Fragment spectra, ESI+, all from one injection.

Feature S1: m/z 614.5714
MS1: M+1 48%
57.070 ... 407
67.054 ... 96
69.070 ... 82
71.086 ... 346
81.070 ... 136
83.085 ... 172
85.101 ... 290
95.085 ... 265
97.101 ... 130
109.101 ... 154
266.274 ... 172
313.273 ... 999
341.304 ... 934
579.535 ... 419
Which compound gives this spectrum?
Head-group and chain ions give diacylglycerol: DG 16:0_18:0, C37H72O5, [M+NH4]+. Elutes at 872 s.
Annotated peaks: m/z 57.070 C4H9+; m/z 67.054 C5H7+; m/z 69.070 C5H9+; m/z 71.086 C5H11+; m/z 81.070 C6H9+; m/z 83.085 C6H11+; m/z 85.101 C6H13+; m/z 95.085 C7H11+; m/z 97.101 C7H13+; m/z 109.101 C8H13+; m/z 313.273 C19H37O3+; m/z 341.304 C21H41O3+; m/z 579.535 C37H71O4+ (H2O + NH3 lost)

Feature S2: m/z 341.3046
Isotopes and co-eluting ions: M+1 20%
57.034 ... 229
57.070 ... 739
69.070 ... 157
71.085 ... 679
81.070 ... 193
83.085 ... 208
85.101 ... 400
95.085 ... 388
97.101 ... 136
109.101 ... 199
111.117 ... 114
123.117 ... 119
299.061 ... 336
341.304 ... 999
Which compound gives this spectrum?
Lipid MG 18:0 (C21H42O4, [M+H-H2O]+); chains and positions are not fixed. Elutes at 872 s.
Annotated peaks: m/z 57.034 C3H5O+; m/z 57.070 C4H9+; m/z 69.070 C5H9+; m/z 71.085 C5H11+; m/z 81.070 C6H9+; m/z 83.085 C6H11+; m/z 85.101 C6H13+; m/z 95.085 C7H11+; m/z 97.101 C7H13+; m/z 109.101 C8H13+; m/z 111.117 C8H15+; m/z 123.117 C9H15+; m/z 341.304 precursor

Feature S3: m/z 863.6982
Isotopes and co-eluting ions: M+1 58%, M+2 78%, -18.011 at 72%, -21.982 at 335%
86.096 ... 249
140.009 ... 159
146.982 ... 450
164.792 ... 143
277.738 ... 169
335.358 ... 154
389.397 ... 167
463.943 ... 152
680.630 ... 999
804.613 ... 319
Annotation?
Likely formula C49H97N2O6P ([M+Na]+, ion C49H97N2NaO6P+). Class: Sphingolipids. Elutes at 873 s.
Annotated peaks: m/z 86.096 C5H12N+; m/z 146.982 C2H5NaO4P+

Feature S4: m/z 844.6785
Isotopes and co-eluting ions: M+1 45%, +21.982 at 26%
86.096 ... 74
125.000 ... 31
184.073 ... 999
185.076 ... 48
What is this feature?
Level 3: PC 40:1 | C48H94NO8P | [M+H]+. Elutes at 873 s.
Annotated peaks: m/z 86.096 C5H12N+; m/z 184.073 C5H15NO4P+

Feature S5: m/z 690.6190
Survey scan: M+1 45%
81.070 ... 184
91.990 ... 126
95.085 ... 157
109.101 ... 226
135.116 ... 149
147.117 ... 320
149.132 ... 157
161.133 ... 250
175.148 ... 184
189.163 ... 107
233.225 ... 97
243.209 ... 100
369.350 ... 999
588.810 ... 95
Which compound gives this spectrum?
Fragments are those of a cholesteryl ester. Mass fits CE 20:4, C47H76O2, as [M+NH4]+. The chain is known only by its carbons and double bonds. Elutes at 873 s.
Annotated peaks: m/z 81.070 C6H9+; m/z 95.085 C7H11+; m/z 109.101 C8H13+; m/z 135.116 C10H15+; m/z 147.117 C11H15+; m/z 149.132 C11H17+; m/z 161.133 C12H17+; m/z 175.148 C13H19+; m/z 189.163 C14H21+; m/z 233.225 C17H29+; m/z 369.350 C27H45+

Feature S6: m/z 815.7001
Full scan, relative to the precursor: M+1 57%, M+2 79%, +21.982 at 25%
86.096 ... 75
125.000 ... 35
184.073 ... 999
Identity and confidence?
Fragments are those of a sphingomyelin. Mass fits SM 42:1;O2, C47H95N2O6P, as [M+H]+. Elutes at 875 s.
Annotated peaks: m/z 86.096 C5H12N+; m/z 184.073 C5H15NO4P+

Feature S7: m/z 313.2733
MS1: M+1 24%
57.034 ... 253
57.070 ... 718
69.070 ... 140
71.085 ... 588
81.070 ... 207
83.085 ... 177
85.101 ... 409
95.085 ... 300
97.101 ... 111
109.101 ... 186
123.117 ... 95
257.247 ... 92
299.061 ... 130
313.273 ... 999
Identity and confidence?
Ion formula C19H37O3+; adduct and structure open. May be an in-source fragment of S1. Elutes at 875 s.
Annotated peaks: m/z 57.034 C3H5O+; m/z 57.070 C4H9+; m/z 69.070 C5H9+; m/z 71.085 C5H11+; m/z 81.070 C6H9+; m/z 83.085 C6H11+; m/z 85.101 C6H13+; m/z 95.085 C7H11+; m/z 97.101 C7H13+; m/z 109.101 C8H13+; m/z 123.117 C9H15+ (C10H22O3 lost); m/z 257.247 C16H33O2+ (C3H4O lost); m/z 313.273 precursor

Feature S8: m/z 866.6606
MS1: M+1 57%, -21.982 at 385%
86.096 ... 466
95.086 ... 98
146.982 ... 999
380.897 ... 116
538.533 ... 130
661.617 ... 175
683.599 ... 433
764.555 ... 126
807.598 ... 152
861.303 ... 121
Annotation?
Lipid PC 40:1 (C48H94NO8P, [M+Na]+); chains and positions are not fixed. Another ion of the same compound would help confirm this. Elutes at 875 s.
Annotated peaks: m/z 86.096 C5H12N+; m/z 95.086 C7H11+; m/z 146.982 C2H5NaO4P+; m/z 764.555 C42H80NNaO7P+ (C6H14O lost)

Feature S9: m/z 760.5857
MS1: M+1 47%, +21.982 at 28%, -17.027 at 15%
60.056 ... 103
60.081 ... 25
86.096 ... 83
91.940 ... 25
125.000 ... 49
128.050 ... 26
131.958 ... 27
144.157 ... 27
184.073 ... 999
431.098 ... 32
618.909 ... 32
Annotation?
Fragments are those of a phosphatidylcholine. Mass fits PC 34:1, C42H82NO8P, as [M+H]+. Elutes at 876 s.
Annotated peaks: m/z 86.096 C5H12N+; m/z 125.000 C2H6O4P+; m/z 184.073 C5H15NO4P+

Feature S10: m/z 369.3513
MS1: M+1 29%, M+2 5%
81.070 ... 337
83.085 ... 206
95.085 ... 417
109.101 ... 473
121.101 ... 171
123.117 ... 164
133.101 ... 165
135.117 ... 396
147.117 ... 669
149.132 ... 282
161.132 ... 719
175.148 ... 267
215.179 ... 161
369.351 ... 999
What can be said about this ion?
Ion formula C27H45+; adduct and structure open. Class: Steroids and steroid derivatives. Elutes at 877 s.
Annotated peaks: m/z 81.070 C6H9+; m/z 83.085 C6H11+; m/z 95.085 C7H11+; m/z 109.101 C8H13+; m/z 121.101 C9H13+; m/z 123.117 C9H15+; m/z 133.101 C10H13+; m/z 135.117 C10H15+; m/z 147.117 C11H15+; m/z 149.132 C11H17+; m/z 161.132 C12H17+; m/z 175.148 C13H19+ (C14H26 lost); m/z 215.179 C16H23+ (C11H22 lost); m/z 369.351 precursor

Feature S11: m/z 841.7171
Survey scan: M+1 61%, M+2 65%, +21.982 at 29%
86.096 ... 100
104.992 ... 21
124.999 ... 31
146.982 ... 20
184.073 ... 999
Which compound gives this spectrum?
Lipid SM 44:2;O2 (C49H97N2O6P, [M+H]+); chains and positions are not fixed. Elutes at 877 s.
Annotated peaks: m/z 86.096 C5H12N+; m/z 184.073 C5H15NO4P+

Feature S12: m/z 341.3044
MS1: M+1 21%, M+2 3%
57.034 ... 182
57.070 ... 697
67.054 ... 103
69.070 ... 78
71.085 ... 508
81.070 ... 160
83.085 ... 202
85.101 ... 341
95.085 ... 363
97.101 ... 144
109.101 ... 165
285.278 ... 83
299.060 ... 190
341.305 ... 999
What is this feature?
Ion formula C21H41O3+; adduct and structure open. May be an in-source fragment. Elutes at 879 s.
Annotated peaks: m/z 57.034 C3H5O+; m/z 57.070 C4H9+; m/z 67.054 C5H7+; m/z 69.070 C5H9+; m/z 71.085 C5H11+; m/z 81.070 C6H9+; m/z 83.085 C6H11+; m/z 85.101 C6H13+; m/z 95.085 C7H11+; m/z 97.101 C7H13+; m/z 109.101 C8H13+; m/z 285.278 C18H37O2+ (C3H4O lost); m/z 341.305 precursor

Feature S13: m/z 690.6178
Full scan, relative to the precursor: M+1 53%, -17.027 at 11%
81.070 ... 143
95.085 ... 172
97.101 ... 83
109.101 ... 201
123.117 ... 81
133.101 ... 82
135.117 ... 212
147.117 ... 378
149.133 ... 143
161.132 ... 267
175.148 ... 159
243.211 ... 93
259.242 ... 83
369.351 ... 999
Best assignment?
Level 3: CE 20:4 | C47H76O2 | [M+NH4]+. Elutes at 880 s.
Annotated peaks: m/z 81.070 C6H9+; m/z 95.085 C7H11+; m/z 97.101 C7H13+; m/z 109.101 C8H13+; m/z 123.117 C9H15+; m/z 133.101 C10H13+; m/z 135.117 C10H15+; m/z 147.117 C11H15+; m/z 149.133 C11H17+; m/z 161.132 C12H17+; m/z 175.148 C13H19+; m/z 243.211 C18H27+; m/z 259.242 C19H31+; m/z 369.351 C27H45+

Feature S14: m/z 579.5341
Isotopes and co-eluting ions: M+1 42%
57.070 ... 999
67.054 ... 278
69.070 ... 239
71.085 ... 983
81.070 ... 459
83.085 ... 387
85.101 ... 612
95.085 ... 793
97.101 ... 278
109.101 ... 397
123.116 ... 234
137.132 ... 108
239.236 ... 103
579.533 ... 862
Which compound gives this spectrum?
Ion formula C37H71O4+; adduct and structure open. Class: Glycerolipids. Elutes at 881 s.
Annotated peaks: m/z 57.070 C4H9+; m/z 67.054 C5H7+; m/z 69.070 C5H9+; m/z 71.085 C5H11+; m/z 81.070 C6H9+; m/z 83.085 C6H11+; m/z 85.101 C6H13+; m/z 95.085 C7H11+; m/z 97.101 C7H13+; m/z 109.101 C8H13+; m/z 123.116 C9H15+; m/z 137.132 C10H17+; m/z 239.236 C16H31O+; m/z 579.533 precursor

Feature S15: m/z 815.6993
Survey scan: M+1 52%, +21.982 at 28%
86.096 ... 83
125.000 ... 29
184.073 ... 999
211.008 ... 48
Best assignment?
Level 3: SM 42:1;O2 | C47H95N2O6P | [M+H]+. Elutes at 882 s.
Annotated peaks: m/z 86.096 C5H12N+; m/z 184.073 C5H15NO4P+

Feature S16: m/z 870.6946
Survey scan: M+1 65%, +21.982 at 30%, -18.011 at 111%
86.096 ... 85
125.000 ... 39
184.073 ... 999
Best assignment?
Lipid: PC 42:2 (C50H96NO8P, [M+H]+). Elutes at 882 s.
Annotated peaks: m/z 86.096 C5H12N+; m/z 184.073 C5H15NO4P+

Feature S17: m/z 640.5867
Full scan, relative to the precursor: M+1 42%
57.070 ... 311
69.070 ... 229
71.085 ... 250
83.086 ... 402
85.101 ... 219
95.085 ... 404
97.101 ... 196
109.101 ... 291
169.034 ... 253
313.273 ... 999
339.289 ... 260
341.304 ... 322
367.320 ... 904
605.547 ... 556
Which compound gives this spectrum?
diacylglycerol; DG 16:0_20:1; C39H74O5; [M+NH4]+. Chain lengths come from the fragments; sn-positions and double-bond positions are open. Elutes at 883 s.
Annotated peaks: m/z 57.070 C4H9+; m/z 69.070 C5H9+; m/z 71.085 C5H11+; m/z 83.086 C6H11+; m/z 85.101 C6H13+; m/z 95.085 C7H11+; m/z 97.101 C7H13+; m/z 109.101 C8H13+; m/z 313.273 C19H37O3+; m/z 339.289 C21H39O3+; m/z 341.304 C21H41O3+; m/z 367.320 C23H43O3+; m/z 605.547 C39H73O4+ (H2O + NH3 lost)

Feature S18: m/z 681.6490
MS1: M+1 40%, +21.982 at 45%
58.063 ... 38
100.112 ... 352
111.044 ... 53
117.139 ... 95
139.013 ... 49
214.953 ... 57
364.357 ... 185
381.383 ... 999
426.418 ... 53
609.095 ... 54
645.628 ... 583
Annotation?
Likely formula C42H84N2O4 ([M+H]+, ion C42H85N2O4+). Elutes at 883 s.
Annotated peaks: m/z 100.112 C6H14N+; m/z 111.044 C6H7O2+; m/z 117.139 C6H17N2+; m/z 364.357 C24H46NO+; m/z 381.383 C24H49N2O+; m/z 645.628 C42H81N2O2+ (2 H2O lost)
Structure candidates for C42H84N2O4 [M+H]+, most likely first: CCCCCCC(O)CCCCCCCCCCC(=O)NCCCCCCNC(=O)CCCCCCCCCCC(O)CCCCCC (0.30); something else (0.70)

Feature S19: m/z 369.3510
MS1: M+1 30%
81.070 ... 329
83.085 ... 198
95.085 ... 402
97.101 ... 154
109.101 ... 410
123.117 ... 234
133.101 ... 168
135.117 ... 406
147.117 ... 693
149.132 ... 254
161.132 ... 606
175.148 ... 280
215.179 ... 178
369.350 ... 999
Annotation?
Ion formula C27H45+; adduct and structure open. May be an in-source fragment. Elutes at 884 s.
Annotated peaks: m/z 81.070 C6H9+; m/z 83.085 C6H11+; m/z 95.085 C7H11+; m/z 97.101 C7H13+; m/z 109.101 C8H13+; m/z 123.117 C9H15+; m/z 133.101 C10H13+; m/z 135.117 C10H15+; m/z 147.117 C11H15+; m/z 149.132 C11H17+; m/z 161.132 C12H17+; m/z 175.148 C13H19+ (C14H26 lost); m/z 215.179 C16H23+ (C11H22 lost); m/z 369.350 precursor

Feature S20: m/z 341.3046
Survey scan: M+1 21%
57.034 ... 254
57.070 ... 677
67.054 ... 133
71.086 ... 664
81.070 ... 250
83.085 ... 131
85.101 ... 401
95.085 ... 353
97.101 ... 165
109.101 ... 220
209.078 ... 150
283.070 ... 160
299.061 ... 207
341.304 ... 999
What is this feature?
Ion formula C21H41O3+; adduct and structure open. May be an in-source fragment. Elutes at 886 s.
Annotated peaks: m/z 57.034 C3H5O+; m/z 57.070 C4H9+; m/z 67.054 C5H7+; m/z 71.086 C5H11+; m/z 81.070 C6H9+; m/z 83.085 C6H11+; m/z 85.101 C6H13+; m/z 95.085 C7H11+; m/z 97.101 C7H13+; m/z 109.101 C8H13+; m/z 341.304 precursor

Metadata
Organism: Homo sapiens
Mass spectrometer: Thermo Q Exactive Orbitrap
Sample metadata: material: lung cancer cells; strain: A549; treatment: 13C3 serine tracer; genotype: wild type; time: 24 hours; method: reversed phase C18, positive mode
Project: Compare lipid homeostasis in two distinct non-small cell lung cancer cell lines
